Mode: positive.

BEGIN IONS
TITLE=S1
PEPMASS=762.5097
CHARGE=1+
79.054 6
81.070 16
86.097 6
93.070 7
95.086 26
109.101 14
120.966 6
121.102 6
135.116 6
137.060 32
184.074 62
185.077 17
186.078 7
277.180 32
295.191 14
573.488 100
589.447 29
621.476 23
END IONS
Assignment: Level 4: C43H73NO8P+. Elutes at 5.3 min.
Annotated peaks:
  79.054 C6H7+
  81.070 C6H9+
  86.097 C5H12N+
  93.070 C7H9+
  95.086 C7H11+
  109.101 C8H13+
  121.102 C9H13+
  135.116 C10H15+
  137.060 C8H9O2+
  184.074 C5H15NO4P+
  277.180 C17H25O3+
  295.191 C17H27O4+
  573.488 C37H65O4+

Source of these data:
Organism: Cucumis melo
MS platform: Q Exactive
Study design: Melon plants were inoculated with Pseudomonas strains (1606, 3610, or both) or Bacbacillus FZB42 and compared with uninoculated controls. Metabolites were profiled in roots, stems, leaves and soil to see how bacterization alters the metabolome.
Run details: material: stem 2; treatment: Bacillus FZB42
Study: bacterized plants
